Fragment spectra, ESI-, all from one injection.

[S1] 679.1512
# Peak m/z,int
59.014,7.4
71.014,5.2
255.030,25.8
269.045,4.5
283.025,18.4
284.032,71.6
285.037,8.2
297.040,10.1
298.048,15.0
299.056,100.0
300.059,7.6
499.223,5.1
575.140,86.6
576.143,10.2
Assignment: Ion C30H31O18-, likely [M-H]- of C30H32O18; structure open. Likely class: Flavonoids. (p = 0.99). Energy setting: 27.5.
Fragment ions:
- 575.140 C27H27O14-
- 299.056 C16H11O6-
- 298.048 C16H10O6-•
- 297.040 C16H9O6-
- 284.032 C15H8O6-•
- 269.045 C15H9O5-
- 71.014 C3H3O2-
- 59.014 C2H3O2-
Candidates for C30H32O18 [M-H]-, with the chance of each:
- Chrysoeriol 7-O-(6''-malonyl-apiosyl-glucoside), COc1cc(-c2cc(=O)c3c(O)cc(OC4OC(COC(=O)CC(=O)O)C(O)C(O)C4OC4OCC(O)(CO)C4O)cc3o2)ccc1O 17%
- COc1cc(-c2cc(=O)c3c(O)cc(OC4OC(CO)C(O)C(O)C4OC4OCC(O)(COC(=O)CC(=O)O)C4O)cc3o2)ccc1O (in silico) 5%
- none of these 78%

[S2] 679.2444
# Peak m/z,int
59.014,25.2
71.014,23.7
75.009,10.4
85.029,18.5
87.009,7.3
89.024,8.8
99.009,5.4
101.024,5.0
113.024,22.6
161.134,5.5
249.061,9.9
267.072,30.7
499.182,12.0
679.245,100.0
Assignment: Ion C29H43O18-, likely [M-H]- of C29H44O18; structure open. (p = 0.96). Energy setting: 27.5.
Fragment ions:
- 679.245 C29H43O18- precursor
- 499.182 C23H31O12-
- 267.072 C9H15O9-
- 249.061 C9H13O8-
- 161.134 C12H17-
- 113.024 C5H5O3-
- 101.024 C4H5O3-
- 99.009 C4H3O3-
- 89.024 C3H5O3-
- 87.009 C3H3O3-
- 85.029 C4H5O2-
- 75.009 C2H3O3-
- 71.014 C3H3O2-
- 59.014 C2H3O2-

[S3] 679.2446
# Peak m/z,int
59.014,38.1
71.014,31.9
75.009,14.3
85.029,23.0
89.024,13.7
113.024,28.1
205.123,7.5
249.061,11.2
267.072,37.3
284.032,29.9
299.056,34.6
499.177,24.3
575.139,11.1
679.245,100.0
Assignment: Ion C29H43O18-, likely [M-H]- of C29H44O18; structure open. (p = 0.93). Energy setting: 27.5.
Fragment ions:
- 679.245 C29H43O18- precursor
- 299.056 C16H11O6-
- 284.032 C15H8O6-•
- 267.072 C9H15O9-
- 249.061 C9H13O8-
- 205.123 C13H17O2-
- 113.024 C5H5O3-
- 89.024 C3H5O3-
- 85.029 C4H5O2-
- 75.009 C2H3O3-
- 71.014 C3H3O2-
- 59.014 C2H3O2-

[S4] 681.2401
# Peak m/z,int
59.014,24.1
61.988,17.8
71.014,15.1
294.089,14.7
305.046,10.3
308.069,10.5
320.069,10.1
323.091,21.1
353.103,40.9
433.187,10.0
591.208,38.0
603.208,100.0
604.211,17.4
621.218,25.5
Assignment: The ion is C32H41O16-. (p = 0.90). Energy setting: 27.5.
Fragment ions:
- 621.218 C30H37O14- loss of C2H4O2
- 603.208 C30H35O13- loss of C2H6O3
- 591.208 C29H35O13- loss of C3H6O3
- 433.187 C23H29O8-
- 353.103 C20H17O6-
- 320.069 C19H12O5-•
- 308.069 C18H12O5-•
- 294.089 C18H14O4-•
- 71.014 C3H3O2-
- 59.014 C2H3O2-

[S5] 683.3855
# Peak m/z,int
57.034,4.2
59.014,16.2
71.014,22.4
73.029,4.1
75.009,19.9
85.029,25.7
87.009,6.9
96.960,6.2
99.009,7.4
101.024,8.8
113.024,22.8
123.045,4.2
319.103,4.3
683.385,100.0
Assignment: The ion is C32H59O15-. (p = 0.97). Energy setting: 27.5.
Fragment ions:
- 683.385 C32H59O15- precursor
- 319.103 C13H19O9-
- 123.045 C7H7O2-
- 113.024 C5H5O3-
- 101.024 C4H5O3-
- 99.009 C4H3O3-
- 87.009 C3H3O3-
- 85.029 C4H5O2-
- 75.009 C2H3O3-
- 73.029 C3H5O2-
- 71.014 C3H3O2-
- 59.014 C2H3O2-
- 57.034 C3H5O-

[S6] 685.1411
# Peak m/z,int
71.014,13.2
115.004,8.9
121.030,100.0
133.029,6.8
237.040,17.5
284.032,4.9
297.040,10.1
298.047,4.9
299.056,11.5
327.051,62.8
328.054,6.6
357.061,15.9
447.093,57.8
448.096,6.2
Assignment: The ion is C32H29O17-. (p = 0.91). Energy setting: 27.5.
Fragment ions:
- 447.093 C21H19O11-
- 357.061 C18H13O8-
- 327.051 C17H11O7-
- 299.056 C16H11O6-
- 297.040 C16H9O6-
- 237.040 C11H9O6-
- 133.029 C8H5O2-
- 121.030 C7H5O2-
- 115.004 C4H3O4-
- 71.014 C3H3O2-

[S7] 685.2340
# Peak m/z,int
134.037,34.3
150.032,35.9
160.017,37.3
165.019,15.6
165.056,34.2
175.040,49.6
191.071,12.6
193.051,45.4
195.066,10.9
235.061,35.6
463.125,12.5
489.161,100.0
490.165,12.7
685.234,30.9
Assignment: Ion C31H41O17-, likely [M-H]- of C31H42O17; structure open. (p = 0.98). Energy setting: 27.5.
Fragment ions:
- 685.234 C31H41O17- precursor
- 489.161 C21H29O13-
- 463.125 C22H23O11-
- 235.061 C12H11O5-
- 195.066 C10H11O4-
- 193.051 C10H9O4-
- 191.071 C11H11O3-
- 175.040 C10H7O3-
- 165.056 C9H9O3-
- 165.019 C8H5O4-
- 150.032 C8H6O3-•
- 134.037 C8H6O2-•
Candidates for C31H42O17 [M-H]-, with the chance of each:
- COc1cc(C(O)C(CO)Oc2ccc(C=CC(=O)OCC3OC(OCC(O)C(O)C(O)CO)C(O)C(O)C3O)cc2OC)ccc1O (in silico) 10%
- none of these 90%

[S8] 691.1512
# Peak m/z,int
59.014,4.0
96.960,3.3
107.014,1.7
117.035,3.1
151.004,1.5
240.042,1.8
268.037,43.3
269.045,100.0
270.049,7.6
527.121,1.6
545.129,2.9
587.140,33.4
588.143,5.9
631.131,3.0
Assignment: Ion C31H31O18-, likely [M-H]- of C31H32O18; structure open. Likely class: Flavonoids. (p = 0.85). Energy setting: 27.5.
Fragment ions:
- 587.140 C28H27O14-
- 269.045 C15H9O5-
- 268.037 C15H8O5-•
- 59.014 C2H3O2-

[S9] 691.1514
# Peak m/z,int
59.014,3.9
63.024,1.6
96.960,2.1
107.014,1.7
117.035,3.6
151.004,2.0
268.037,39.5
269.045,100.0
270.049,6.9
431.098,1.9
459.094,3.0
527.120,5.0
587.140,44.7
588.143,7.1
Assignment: Ion C31H31O18-, likely [M-H]- of C31H32O18; structure open. (p = 0.85). Energy setting: 27.5.
Fragment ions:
- 587.140 C28H27O14-
- 527.120 C26H23O12-
- 269.045 C15H9O5-
- 268.037 C15H8O5-•

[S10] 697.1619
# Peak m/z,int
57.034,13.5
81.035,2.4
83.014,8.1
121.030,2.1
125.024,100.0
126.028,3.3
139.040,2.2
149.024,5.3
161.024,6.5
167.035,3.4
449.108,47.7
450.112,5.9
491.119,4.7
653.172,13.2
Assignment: Best ion formula, uncertain: C30H33O19-. (p = 0.87). Energy setting: 27.5.
Fragment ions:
- 653.172 C29H33O17- loss of CO2
- 491.119 C23H23O12-
- 449.108 C21H21O11-
- 161.024 C9H5O3-
- 149.024 C8H5O3-
- 125.024 C6H5O3-
- 83.014 C4H3O2-
- 57.034 C3H5O-

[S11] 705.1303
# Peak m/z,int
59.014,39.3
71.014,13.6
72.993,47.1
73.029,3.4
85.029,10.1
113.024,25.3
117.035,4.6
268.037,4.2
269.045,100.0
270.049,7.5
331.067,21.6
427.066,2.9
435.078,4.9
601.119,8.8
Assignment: Ion C31H29O19-, likely [M-H]- of C31H30O19; structure open. (p = 0.99). Energy setting: 27.5.
Fragment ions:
- 601.119 C28H25O15-
- 435.078 C16H19O14-
- 331.067 C13H15O10-
- 269.045 C15H9O5-
- 117.035 C8H5O-
- 113.024 C5H5O3-
- 85.029 C4H5O2-
- 72.993 C2HO3-
- 71.014 C3H3O2-
- 59.014 C2H3O2-

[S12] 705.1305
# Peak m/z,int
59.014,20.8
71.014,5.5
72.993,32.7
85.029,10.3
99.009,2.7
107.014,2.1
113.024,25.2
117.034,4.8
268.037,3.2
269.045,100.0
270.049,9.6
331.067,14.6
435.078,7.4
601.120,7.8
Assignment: Ion C31H29O19-, likely [M-H]- of C31H30O19; structure open. Likely class: Flavonoids. (p = 0.99). Energy setting: 27.5.
Fragment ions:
- 601.120 C28H25O15-
- 435.078 C16H19O14-
- 331.067 C13H15O10-
- 269.045 C15H9O5-
- 117.034 C8H5O-
- 113.024 C5H5O3-
- 85.029 C4H5O2-
- 72.993 C2HO3-
- 71.014 C3H3O2-
- 59.014 C2H3O2-

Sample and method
Organism listed for the study: Erythrina variegata
MS platform: Q Exactive
Project: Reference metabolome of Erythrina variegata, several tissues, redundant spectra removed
